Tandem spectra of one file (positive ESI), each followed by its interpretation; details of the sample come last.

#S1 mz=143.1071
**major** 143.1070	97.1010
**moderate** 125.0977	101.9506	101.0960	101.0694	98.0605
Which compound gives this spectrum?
Ion C8H15O2+, likely [M+H]+ of C8H14O2; structure open. (p = 0.98). Retention time: 206 s.
Possible structures for C8H14O2 [M+H]+ (probability): CCCC1CCCC(=O)O1: 32%; 3,4,5-trimethyloxan-2-one, CC1COC(=O)C(C)C1C: 3%; something else: 65%
Annotated peaks: 97.1010 C7H13+ (CH2O2 lost); 101.0960 C6H13O+ (C2H2O lost); 143.1070 C8H15O2+ (precursor)

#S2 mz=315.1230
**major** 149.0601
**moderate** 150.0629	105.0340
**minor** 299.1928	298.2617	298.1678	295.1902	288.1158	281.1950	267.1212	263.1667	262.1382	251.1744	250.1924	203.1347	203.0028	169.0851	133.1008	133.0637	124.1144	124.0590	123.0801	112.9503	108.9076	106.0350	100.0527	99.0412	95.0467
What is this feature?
Ion C18H19O5+, likely [M+H]+ of C18H18O5; structure open. (p = 0.93). Retention time: 228 s.
Possible structures for C18H18O5 [M+H]+ (probability): Diethylene glycol dibenzoate, O=C(OCCOCCOC(=O)c1ccccc1)c1ccccc1: 21%; something else: 79%
Annotated peaks: 105.0340 C7H5O+; 149.0601 C9H9O2+

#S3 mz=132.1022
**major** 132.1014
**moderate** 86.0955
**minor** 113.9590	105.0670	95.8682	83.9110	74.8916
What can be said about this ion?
Ion C6H14NO2+, likely [M+H]+ of C6H13NO2; structure open. Class: Carboxylic acids and derivatives. (p = 0.98). Retention time: 228 s.
Possible structures for C6H13NO2 [M+H]+ (probability): Isoleucine, CCC(C)C(N)C(=O)O: 18%; Leucine, CC(C)CC(N)C(=O)O: 5%; something else: 77%
Annotated peaks: 86.0955 C5H12N+ (CH2O2 lost); 132.1014 C6H14NO2+ (precursor)

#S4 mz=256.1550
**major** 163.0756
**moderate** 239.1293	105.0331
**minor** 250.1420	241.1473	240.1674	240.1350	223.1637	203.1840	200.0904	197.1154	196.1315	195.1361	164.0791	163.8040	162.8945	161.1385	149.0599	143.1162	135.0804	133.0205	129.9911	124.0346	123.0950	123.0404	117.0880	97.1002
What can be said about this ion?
Ion C13H22NO4+, likely [M+NH4]+ of C13H18O4; structure open. Class: Benzene and substituted derivatives. (p = 0.94). Retention time: 241 s.
Possible structures for C13H18O4 [M+NH4]+ (probability): 1-(1-hydroxypropan-2-yloxy)propan-2-yl benzoate, CC(CO)OCC(C)OC(=O)c1ccccc1: 13%; 1-(2-hydroxypropoxy)propan-2-yl benzoate, CC(O)COCC(C)OC(=O)c1ccccc1: 10%; 2-(2-hydroxypropoxy)propyl benzoate, CC(O)COC(C)COC(=O)c1ccccc1: 8%; 2-(1-hydroxypropan-2-yloxy)propyl benzoate, CC(CO)OC(C)COC(=O)c1ccccc1: 5%; something else: 64%
Annotated peaks: 97.1002 C7H13+; 105.0331 C7H5O+; 163.0756 C10H11O2+ (C3H11NO2 lost); 239.1293 C13H19O4+ (NH3 lost)

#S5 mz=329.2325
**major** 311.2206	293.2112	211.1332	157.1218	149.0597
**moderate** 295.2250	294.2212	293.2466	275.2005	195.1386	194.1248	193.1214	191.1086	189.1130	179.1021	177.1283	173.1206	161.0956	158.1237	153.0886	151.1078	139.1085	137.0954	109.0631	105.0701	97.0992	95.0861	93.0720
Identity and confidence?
Ion formula C18H33O5+; adduct and structure open. (p = 0.98). Retention time: 272 s.
Annotated peaks: 95.0861 C7H11+; 105.0701 C8H9+; 137.0954 C9H13O+; 149.0597 C9H9O2+; 157.1218 C9H17O2+; 161.0956 C11H13O+; 177.1283 C12H17O+; 189.1130 C9H17O4+; 195.1386 C12H19O2+; 211.1332 C12H19O3+; 275.2005 C18H27O2+ (3 H2O lost); 293.2112 C18H29O3+ (2 H2O lost); 311.2206 C18H31O4+ (H2O lost)

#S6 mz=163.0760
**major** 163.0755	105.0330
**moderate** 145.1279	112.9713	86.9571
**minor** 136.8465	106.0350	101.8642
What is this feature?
Ion formula C10H11O2+; adduct and structure open. Possibly formed in the source. (p = 0.98). Retention time: 280 s.
Annotated peaks: 105.0330 C7H5O+ (C3H6O lost); 163.0755 C10H11O2+ (precursor)

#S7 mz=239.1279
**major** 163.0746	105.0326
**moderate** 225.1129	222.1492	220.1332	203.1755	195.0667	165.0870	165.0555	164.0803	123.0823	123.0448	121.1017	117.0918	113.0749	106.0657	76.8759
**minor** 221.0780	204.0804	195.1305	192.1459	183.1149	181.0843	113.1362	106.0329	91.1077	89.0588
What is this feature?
Ion C13H19O4+, likely [M+H]+ of C13H18O4; structure open. (p = 0.93). Retention time: 316 s.
Possible structures for C13H18O4 [M+H]+ (probability): 1-(2-hydroxypropoxy)propan-2-yl benzoate, CC(O)COCC(C)OC(=O)c1ccccc1: 38%; 1-(1-hydroxypropan-2-yloxy)propan-2-yl benzoate, CC(CO)OCC(C)OC(=O)c1ccccc1: 9%; something else: 53%
Annotated peaks: 89.0588 C4H9O2+; 105.0326 C7H5O+; 117.0918 C6H13O2+; 121.1017 C9H13+; 123.0448 C7H7O2+; 163.0746 C10H11O2+ (C3H8O2 lost); 165.0555 C9H9O3+ (C4H10O lost); 225.1129 C12H17O4+ (CH2 lost)

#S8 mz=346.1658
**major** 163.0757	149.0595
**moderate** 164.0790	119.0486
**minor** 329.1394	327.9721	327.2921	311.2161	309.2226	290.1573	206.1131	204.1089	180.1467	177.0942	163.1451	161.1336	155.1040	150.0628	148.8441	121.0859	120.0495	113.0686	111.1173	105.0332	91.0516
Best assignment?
Ion C19H24NO5+, likely [M+NH4]+ of C19H20O5; structure open. (p = 0.96). Retention time: 347 s.
Possible structures for C19H20O5 [M+NH4]+ (probability): 2-(2-benzoyloxyethoxy)ethyl 4-methylbenzoate, Cc1ccc(C(=O)OCCOCCOC(=O)c2ccccc2)cc1: 39%; Cc1cccc(C(=O)OCCOCCOC(=O)c2ccccc2)c1 (in silico): 4%; something else: 57%
Annotated peaks: 119.0486 C8H7O+; 149.0595 C9H9O2+; 163.0757 C10H11O2+; 329.1394 C19H21O5+ (NH3 lost)

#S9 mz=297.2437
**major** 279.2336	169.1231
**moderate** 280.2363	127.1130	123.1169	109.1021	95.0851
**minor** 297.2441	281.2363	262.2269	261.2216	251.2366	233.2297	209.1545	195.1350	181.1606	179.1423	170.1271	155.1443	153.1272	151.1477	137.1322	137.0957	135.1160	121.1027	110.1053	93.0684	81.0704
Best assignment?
Ion formula C18H33O3+; adduct and structure open. (p = 1.00). Retention time: 386 s.
Annotated peaks: 81.0704 C6H9+; 95.0851 C7H11+; 109.1021 C8H13+; 123.1169 C9H15+; 135.1160 C10H15+; 137.1322 C10H17+; 151.1477 C11H19+; 153.1272 C10H17O+; 169.1231 C10H17O2+; 209.1545 C13H21O2+ (C5H12O lost); 251.2366 C17H31O+ (CH2O2 lost); 261.2216 C18H29O+ (2 H2O lost); 279.2336 C18H31O2+ (H2O lost); 297.2441 C18H33O3+ (precursor)

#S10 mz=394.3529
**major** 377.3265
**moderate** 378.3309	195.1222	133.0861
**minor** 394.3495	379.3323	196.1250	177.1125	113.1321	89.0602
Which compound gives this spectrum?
Ion C21H48NO5+, likely [M+NH4]+ of C21H44O5; structure open. Class: Organooxygen compounds. (p = 0.90). Retention time: 405 s.
Possible structures for C21H44O5 [M+NH4]+ (probability): 2-[2-[2-(2-tridecoxyethoxy)ethoxy]ethoxy]ethanol, CCCCCCCCCCCCCOCCOCCOCCOCCO: 25%; 2-[2-[2-[2-(11-methyldodecoxy)ethoxy]ethoxy]ethoxy]ethanol, CC(C)CCCCCCCCCCOCCOCCOCCOCCO: 3%; something else: 72%
Annotated peaks: 195.1222 C8H19O5+; 377.3265 C21H45O5+ (NH3 lost); 394.3495 C21H48NO5+ (precursor)

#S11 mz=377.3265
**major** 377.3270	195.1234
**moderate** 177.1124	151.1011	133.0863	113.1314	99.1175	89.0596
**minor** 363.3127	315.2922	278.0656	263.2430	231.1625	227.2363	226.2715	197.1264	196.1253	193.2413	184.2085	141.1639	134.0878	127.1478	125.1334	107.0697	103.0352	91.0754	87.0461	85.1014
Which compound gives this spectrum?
Ion C21H45O5+, likely [M+H]+ of C21H44O5; structure open. (p = 0.94). Retention time: 408 s.
Possible structures for C21H44O5 [M+H]+ (probability): 2-[2-[2-(2-tridecoxyethoxy)ethoxy]ethoxy]ethanol, CCCCCCCCCCCCCOCCOCCOCCOCCO: 43%; 2-[2-[2-[2-(11-methyldodecoxy)ethoxy]ethoxy]ethoxy]ethanol, CC(C)CCCCCCCCCCOCCOCCOCCOCCO: 5%; something else: 52%
Annotated peaks: 85.1014 C6H13+; 91.0754 C4H11O2+; 99.1175 C7H15+; 107.0697 C4H11O3+; 125.1334 C9H17+; 127.1478 C9H19+; 141.1639 C10H21+; 195.1234 C8H19O5+; 227.2363 C15H31O+; 363.3127 C20H43O5+ (CH2 lost); 377.3270 C21H45O5+ (precursor)

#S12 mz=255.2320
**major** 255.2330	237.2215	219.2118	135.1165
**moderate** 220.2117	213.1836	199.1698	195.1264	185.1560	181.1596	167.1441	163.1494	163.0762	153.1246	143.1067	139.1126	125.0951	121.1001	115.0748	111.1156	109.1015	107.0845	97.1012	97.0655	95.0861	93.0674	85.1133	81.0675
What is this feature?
Ion formula C16H31O2+; adduct and structure open. (p = 1.00). Retention time: 436 s.
Annotated peaks: 95.0861 C7H11+; 97.0655 C6H9O+; 97.1012 C7H13+; 107.0845 C8H11+; 109.1015 C8H13+; 115.0748 C6H11O2+; 121.1001 C9H13+; 125.0951 C8H13O+; 135.1165 C10H15+; 139.1126 C9H15O+; 143.1067 C8H15O2+; 167.1441 C11H19O+ (C5H12O lost); 181.1596 C12H21O+ (C4H10O lost); 199.1698 C12H23O2+ (C4H8 lost); 213.1836 C13H25O2+ (C3H6 lost); 219.2118 C16H27+ (2 H2O lost); 237.2215 C16H29O+ (H2O lost); 255.2330 C16H31O2+ (precursor)

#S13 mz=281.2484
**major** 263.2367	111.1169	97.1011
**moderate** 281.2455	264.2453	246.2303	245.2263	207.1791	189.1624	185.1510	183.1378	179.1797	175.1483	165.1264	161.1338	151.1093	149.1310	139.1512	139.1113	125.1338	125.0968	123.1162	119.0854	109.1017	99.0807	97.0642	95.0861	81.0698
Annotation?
Ion formula C18H33O2+; adduct and structure open. Class: Fatty Acyls. Possibly formed in the source. (p = 1.00). Retention time: 444 s.
Annotated peaks: 81.0698 C6H9+; 95.0861 C7H11+; 97.0642 C6H9O+; 97.1011 C7H13+; 99.0807 C6H11O+; 109.1017 C8H13+; 111.1169 C8H15+; 119.0854 C9H11+; 123.1162 C9H15+; 125.0968 C8H13O+; 139.1113 C9H15O+; 165.1264 C11H17O+; 179.1797 C13H23+; 183.1378 C11H19O2+ (C7H14 lost); 245.2263 C18H29+ (2 H2O lost); 263.2367 C18H31O+ (H2O lost); 281.2455 C18H33O2+ (precursor)

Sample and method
Organism: Homo sapiens
MS platform: maXis
Preparation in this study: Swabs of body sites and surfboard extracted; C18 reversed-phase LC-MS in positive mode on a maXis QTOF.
This injection: method: C18 reversed phase, positive mode, maXis; material: skin swab: Naval
Project: Surferbiome Ireland
